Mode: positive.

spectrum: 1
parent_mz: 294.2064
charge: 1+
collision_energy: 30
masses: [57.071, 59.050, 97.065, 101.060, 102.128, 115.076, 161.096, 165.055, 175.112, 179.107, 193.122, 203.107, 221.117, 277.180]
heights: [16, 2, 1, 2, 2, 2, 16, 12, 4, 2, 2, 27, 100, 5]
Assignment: The ion is C17H28NO3+. Class: Benzene and substituted derivatives. Retention 11.3 min.
Fragment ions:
- 57.071 = C4H9+
- 161.096 = C11H13O+
- 165.055 = C9H9O3+
- 175.112 = C12H15O+
- 221.117 = C13H17O3+ (C4H11N lost)
- 277.180 = C17H25O3+ (NH3 lost)

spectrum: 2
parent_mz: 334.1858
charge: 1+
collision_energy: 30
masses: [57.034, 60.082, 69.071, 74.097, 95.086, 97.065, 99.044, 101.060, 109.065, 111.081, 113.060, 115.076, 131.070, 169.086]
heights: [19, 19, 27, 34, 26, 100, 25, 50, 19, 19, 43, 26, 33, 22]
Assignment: The ion is C15H28NO7+. Retention 11.2 min.
Fragment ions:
- 57.034 = C3H5O+
- 69.071 = C5H9+
- 95.086 = C7H11+
- 97.065 = C6H9O+
- 99.044 = C5H7O2+
- 101.060 = C5H9O2+
- 109.065 = C7H9O+
- 111.081 = C7H11O+
- 113.060 = C6H9O2+
- 115.076 = C6H11O2+
- 131.070 = C6H11O3+
- 169.086 = C9H13O3+

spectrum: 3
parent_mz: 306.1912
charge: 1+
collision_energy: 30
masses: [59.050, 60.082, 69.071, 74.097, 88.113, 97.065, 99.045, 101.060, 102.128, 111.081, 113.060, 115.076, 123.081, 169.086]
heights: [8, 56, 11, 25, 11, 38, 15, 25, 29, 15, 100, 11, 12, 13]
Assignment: The ion is C14H28NO6+. Retention 10.8 min.
Fragment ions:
- 59.050 = C3H7O+
- 69.071 = C5H9+
- 97.065 = C6H9O+
- 99.045 = C5H7O2+
- 101.060 = C5H9O2+
- 111.081 = C7H11O+
- 113.060 = C6H9O2+
- 115.076 = C6H11O2+
- 123.081 = C8H11O+

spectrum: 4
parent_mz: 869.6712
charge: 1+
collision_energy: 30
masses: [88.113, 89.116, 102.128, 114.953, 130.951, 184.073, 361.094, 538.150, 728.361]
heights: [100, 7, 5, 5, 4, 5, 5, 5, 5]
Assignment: No confident match or formula. Retention 11.2 min.

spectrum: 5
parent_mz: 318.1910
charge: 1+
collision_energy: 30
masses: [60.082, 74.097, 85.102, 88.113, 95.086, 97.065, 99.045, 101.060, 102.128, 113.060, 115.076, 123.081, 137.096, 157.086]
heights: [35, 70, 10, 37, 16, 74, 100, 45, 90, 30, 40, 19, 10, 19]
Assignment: The ion is C15H28NO6+. Retention 11.3 min.
Fragment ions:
- 85.102 = C6H13+
- 95.086 = C7H11+
- 97.065 = C6H9O+
- 99.045 = C5H7O2+
- 101.060 = C5H9O2+
- 113.060 = C6H9O2+
- 115.076 = C6H11O2+
- 123.081 = C8H11O+
- 137.096 = C9H13O+
- 157.086 = C8H13O3+

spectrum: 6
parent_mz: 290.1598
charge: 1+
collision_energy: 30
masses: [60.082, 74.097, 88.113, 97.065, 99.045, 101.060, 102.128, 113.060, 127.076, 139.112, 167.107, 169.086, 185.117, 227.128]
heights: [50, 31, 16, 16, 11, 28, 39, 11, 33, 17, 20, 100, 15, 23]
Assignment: The ion is C13H24NO6+. Retention 10.8 min.
Fragment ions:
- 97.065 = C6H9O+
- 99.045 = C5H7O2+
- 101.060 = C5H9O2+
- 113.060 = C6H9O2+
- 127.076 = C7H11O2+
- 139.112 = C9H15O+
- 167.107 = C10H15O2+
- 169.086 = C9H13O3+
- 185.117 = C10H17O3+
- 227.128 = C12H19O4+ (CH5NO2 lost)

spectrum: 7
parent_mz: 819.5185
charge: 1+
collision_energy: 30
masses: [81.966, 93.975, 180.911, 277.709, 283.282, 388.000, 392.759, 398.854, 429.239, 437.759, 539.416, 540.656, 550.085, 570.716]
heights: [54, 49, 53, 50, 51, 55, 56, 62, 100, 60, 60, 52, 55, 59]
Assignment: No annotation. Retention 11.1 min.

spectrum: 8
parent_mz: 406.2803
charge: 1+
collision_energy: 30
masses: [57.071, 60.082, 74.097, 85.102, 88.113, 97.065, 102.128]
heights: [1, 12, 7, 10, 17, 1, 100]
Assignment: Best ion formula, uncertain: C20H40NO7+. Another ion of the same compound would help confirm this. Retention 10.8 min.
Fragment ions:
- 60.082 = C3H10N+
- 74.097 = C4H12N+
- 85.102 = C6H13+
- 88.113 = C5H14N+
- 102.128 = C6H16N+

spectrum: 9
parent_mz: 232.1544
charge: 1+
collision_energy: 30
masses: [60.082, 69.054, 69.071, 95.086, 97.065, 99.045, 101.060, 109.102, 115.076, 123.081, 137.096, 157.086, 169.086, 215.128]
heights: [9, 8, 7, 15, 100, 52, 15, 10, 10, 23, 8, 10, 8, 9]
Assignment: The ion is C11H22NO4+. Retention 10.9 min.
Fragment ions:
- 69.071 = C5H9+
- 95.086 = C7H11+
- 97.065 = C6H9O+
- 99.045 = C5H7O2+
- 101.060 = C5H9O2+
- 109.102 = C8H13+
- 115.076 = C6H11O2+
- 123.081 = C8H11O+
- 137.096 = C9H13O+ (C2H9NO3 lost)
- 157.086 = C8H13O3+ (C3H9NO lost)
- 169.086 = C9H13O3+ (C2H9NO lost)
- 215.128 = C11H19O4+ (NH3 lost)

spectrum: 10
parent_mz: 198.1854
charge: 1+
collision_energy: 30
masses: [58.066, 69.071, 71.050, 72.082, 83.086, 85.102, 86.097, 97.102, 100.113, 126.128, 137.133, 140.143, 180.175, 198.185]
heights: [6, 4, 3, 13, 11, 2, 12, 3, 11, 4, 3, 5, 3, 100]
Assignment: The ion is C12H24NO+. Retention 11.3 min.
Fragment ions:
- 58.066 = C3H8N+
- 69.071 = C5H9+
- 71.050 = C4H7O+
- 72.082 = C4H10N+
- 83.086 = C6H11+
- 85.102 = C6H13+
- 86.097 = C5H12N+
- 97.102 = C7H13+
- 100.113 = C6H14N+ (C6H10O lost)
- 126.128 = C8H16N+ (C4H8O lost)
- 137.133 = C10H17+ (C2H7NO lost)
- 140.143 = C9H18N+ (C3H6O lost)
- 180.175 = C12H22N+ (H2O lost)
- 198.185 = C12H24NO+ (precursor)

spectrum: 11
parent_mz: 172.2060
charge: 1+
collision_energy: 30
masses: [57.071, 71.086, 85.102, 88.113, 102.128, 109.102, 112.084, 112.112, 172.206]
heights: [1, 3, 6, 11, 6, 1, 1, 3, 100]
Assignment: The ion is C11H26N+. Class: Organonitrogen compounds. Retention 10.8 min.
Fragment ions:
- 57.071 = C4H9+
- 71.086 = C5H11+
- 85.102 = C6H13+ (C5H13N lost)
- 88.113 = C5H14N+ (C6H12 lost)
- 102.128 = C6H16N+ (C5H10 lost)
- 172.206 = C11H26N+ (precursor)

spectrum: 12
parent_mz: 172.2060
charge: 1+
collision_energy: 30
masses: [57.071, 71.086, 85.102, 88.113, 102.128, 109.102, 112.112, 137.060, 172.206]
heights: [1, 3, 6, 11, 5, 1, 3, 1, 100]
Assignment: The ion is C11H26N+. Class: Organonitrogen compounds. Retention 11.4 min.
Fragment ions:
- 57.071 = C4H9+
- 71.086 = C5H11+
- 85.102 = C6H13+ (C5H13N lost)
- 88.113 = C5H14N+ (C6H12 lost)
- 102.128 = C6H16N+ (C5H10 lost)
- 172.206 = C11H26N+ (precursor)

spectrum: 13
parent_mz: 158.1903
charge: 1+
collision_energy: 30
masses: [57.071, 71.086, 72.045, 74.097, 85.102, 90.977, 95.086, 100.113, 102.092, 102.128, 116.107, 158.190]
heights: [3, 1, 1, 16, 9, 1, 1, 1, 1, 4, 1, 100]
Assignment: Ion C10H24N+, likely [M+H]+ of C10H23N; structure open. Class: Organonitrogen compounds. Retention 11.3 min.
Ranked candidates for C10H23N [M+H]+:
- N-butyl-3-methylpentan-2-amine, CCCCNC(C)C(C)CC, p=9%
- N-butan-2-yl-3-methylpentan-2-amine, CCC(C)NC(C)C(C)CC, p=8%
- not listed, p=83%
Fragment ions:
- 57.071 = C4H9+
- 74.097 = C4H12N+ (C6H12 lost)
- 85.102 = C6H13+ (C4H11N lost)
- 100.113 = C6H14N+ (C4H10 lost)
- 102.128 = C6H16N+ (C4H8 lost)
- 158.190 = C10H24N+ (precursor)

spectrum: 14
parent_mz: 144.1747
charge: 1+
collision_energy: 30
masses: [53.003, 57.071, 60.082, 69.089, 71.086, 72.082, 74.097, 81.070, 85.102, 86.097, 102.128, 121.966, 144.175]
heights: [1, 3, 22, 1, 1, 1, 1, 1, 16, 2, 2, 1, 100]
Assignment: Ion C9H22N+, likely [M+H]+ of C9H21N; structure open. Class: Organonitrogen compounds. Retention 11.3 min.
Fragment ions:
- 57.071 = C4H9+ (C5H13N lost)
- 60.082 = C3H10N+ (C6H12 lost)
- 85.102 = C6H13+ (C3H9N lost)
- 86.097 = C5H12N+ (C4H10 lost)
- 102.128 = C6H16N+ (C3H6 lost)
- 144.175 = C9H22N+ (precursor)

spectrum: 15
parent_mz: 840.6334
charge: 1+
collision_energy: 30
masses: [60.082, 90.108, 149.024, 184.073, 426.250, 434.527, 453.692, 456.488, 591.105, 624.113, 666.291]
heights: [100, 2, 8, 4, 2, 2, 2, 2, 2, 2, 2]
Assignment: No annotation. Retention 11.0 min.

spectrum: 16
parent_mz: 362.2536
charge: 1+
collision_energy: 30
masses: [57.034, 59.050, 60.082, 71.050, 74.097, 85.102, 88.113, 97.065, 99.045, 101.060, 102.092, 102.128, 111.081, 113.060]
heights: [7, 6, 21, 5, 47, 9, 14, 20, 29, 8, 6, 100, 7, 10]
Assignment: The ion is C18H36NO6+. Retention 11.0 min.
Fragment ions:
- 57.034 = C3H5O+
- 59.050 = C3H7O+
- 71.050 = C4H7O+
- 85.102 = C6H13+
- 97.065 = C6H9O+
- 99.045 = C5H7O2+
- 101.060 = C5H9O2+
- 111.081 = C7H11O+
- 113.060 = C6H9O2+

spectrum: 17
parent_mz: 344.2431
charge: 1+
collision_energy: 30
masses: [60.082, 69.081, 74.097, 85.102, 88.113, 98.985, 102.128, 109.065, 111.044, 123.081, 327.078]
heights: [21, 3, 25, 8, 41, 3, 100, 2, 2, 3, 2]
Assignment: Best ion formula, uncertain: C18H34NO5+. Retention 10.9 min.
Fragment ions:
- 60.082 = C3H10N+
- 74.097 = C4H12N+
- 85.102 = C6H13+
- 88.113 = C5H14N+
- 102.128 = C6H16N+

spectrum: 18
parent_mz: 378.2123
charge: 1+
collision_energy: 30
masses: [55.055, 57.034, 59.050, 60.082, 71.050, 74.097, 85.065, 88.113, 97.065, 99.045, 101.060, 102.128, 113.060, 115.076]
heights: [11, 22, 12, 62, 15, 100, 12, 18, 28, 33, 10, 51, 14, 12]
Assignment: The ion is C17H32NO8+. Retention 11.3 min.
Fragment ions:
- 55.055 = C4H7+
- 57.034 = C3H5O+
- 59.050 = C3H7O+
- 71.050 = C4H7O+
- 85.065 = C5H9O+
- 97.065 = C6H9O+
- 99.045 = C5H7O2+
- 101.060 = C5H9O2+
- 113.060 = C6H9O2+
- 115.076 = C6H11O2+

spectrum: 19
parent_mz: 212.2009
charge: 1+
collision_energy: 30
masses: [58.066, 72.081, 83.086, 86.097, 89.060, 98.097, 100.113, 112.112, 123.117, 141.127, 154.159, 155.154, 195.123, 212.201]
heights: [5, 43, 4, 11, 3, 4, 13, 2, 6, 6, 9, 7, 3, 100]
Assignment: The ion is C13H26NO+. Retention 10.9 min.
Fragment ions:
- 58.066 = C3H8N+
- 72.081 = C4H10N+
- 83.086 = C6H11+
- 86.097 = C5H12N+
- 98.097 = C6H12N+
- 100.113 = C6H14N+
- 112.112 = C7H14N+
- 123.117 = C9H15+ (C4H11NO lost)
- 141.127 = C9H17O+ (C4H9N lost)
- 154.159 = C10H20N+ (C3H6O lost)
- 212.201 = C13H26NO+ (precursor)

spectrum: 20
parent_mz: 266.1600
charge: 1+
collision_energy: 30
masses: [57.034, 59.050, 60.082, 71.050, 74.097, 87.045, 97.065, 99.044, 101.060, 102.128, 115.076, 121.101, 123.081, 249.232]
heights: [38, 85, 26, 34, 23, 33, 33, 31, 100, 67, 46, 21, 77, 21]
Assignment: The ion is C11H24NO6+. Retention 10.9 min.
Fragment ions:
- 57.034 = C3H5O+
- 59.050 = C3H7O+
- 71.050 = C4H7O+
- 87.045 = C4H7O2+
- 97.065 = C6H9O+
- 99.044 = C5H7O2+
- 101.060 = C5H9O2+
- 115.076 = C6H11O2+
- 121.101 = C9H13+
- 123.081 = C8H11O+

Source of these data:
Sample origin: Homo sapiens
MS platform: Thermo Q Exactive Orbitrap
Study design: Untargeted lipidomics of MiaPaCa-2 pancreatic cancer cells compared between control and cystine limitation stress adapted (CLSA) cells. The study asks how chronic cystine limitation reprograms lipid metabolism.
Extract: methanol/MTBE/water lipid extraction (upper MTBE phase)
Strain: MiaPaCa-2
Material: pancreatic cancer cells
Sample: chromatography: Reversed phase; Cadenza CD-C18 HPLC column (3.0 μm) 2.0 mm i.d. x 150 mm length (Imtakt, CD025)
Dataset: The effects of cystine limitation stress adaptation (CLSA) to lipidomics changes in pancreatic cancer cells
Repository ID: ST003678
